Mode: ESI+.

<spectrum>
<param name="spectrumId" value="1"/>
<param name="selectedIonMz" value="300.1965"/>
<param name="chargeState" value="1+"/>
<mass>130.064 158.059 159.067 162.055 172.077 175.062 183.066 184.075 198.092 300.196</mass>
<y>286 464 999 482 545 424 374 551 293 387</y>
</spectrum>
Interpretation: Level 4: C19H25NO2 | [M+H]+. Elutes at 373 s.
Peak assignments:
300.196: C19H26NO2+ (precursor)
198.092: C13H12NO+
184.075: C12H10NO+
172.077: C11H10NO+
162.055: C9H8NO2+
130.064: C9H8N+

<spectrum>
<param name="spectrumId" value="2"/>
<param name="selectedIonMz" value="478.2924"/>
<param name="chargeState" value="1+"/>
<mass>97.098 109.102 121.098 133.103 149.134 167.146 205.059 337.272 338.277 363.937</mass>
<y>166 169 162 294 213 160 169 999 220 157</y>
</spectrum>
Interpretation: lysophosphatidylethanolamine; LPE 18:2; C23H44NO7P; [M+H]+. Elutes at 384 s.
Peak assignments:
337.272: C21H37O3+
149.134: C11H17+
109.102: C8H13+

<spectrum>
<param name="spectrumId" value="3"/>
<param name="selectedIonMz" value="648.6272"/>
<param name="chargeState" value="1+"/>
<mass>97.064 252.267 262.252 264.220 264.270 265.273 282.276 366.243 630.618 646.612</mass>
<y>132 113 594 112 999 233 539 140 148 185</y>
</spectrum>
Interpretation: Lipid: Cer 42:2;O2 (C42H81NO3, [M+H]+). Elutes at 608 s.
Peak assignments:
630.618: C42H80NO2+
264.270: C18H34N+
262.252: C18H32N+
252.267: C17H34N+
97.064: C6H9O+

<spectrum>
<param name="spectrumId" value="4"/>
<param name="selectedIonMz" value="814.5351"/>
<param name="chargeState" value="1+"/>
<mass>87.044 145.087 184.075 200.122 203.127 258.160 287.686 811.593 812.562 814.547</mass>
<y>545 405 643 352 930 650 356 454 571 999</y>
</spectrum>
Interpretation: The ion is best explained as C47H77NO8P+. Elutes at 635 s.
Peak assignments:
814.547: C47H77NO8P+ (precursor)
203.127: C10H19O4+
87.044: C4H7O2+

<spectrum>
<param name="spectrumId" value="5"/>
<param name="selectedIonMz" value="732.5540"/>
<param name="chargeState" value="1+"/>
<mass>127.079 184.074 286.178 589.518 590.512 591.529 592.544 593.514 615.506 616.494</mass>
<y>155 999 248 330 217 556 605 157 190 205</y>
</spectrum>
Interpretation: Ion formula C40H79NO8P+; adduct and structure open. (p = 0.98). Elutes at 676 s.
Peak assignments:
616.494: C38H66NO5+
593.514: C37H69O5+
592.544: C34H75NO4P+
589.518: C38H69O4+
286.178: C11H29NO5P+
184.074: C5H15NO4P+

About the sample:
Source given for the study: Homo sapiens
Instrument: maXis
Preparation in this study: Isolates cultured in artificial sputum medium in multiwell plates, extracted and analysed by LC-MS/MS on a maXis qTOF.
Material: culture
Medium: artificial sputum medium
Dataset: CF Strains ASM Media
Accession: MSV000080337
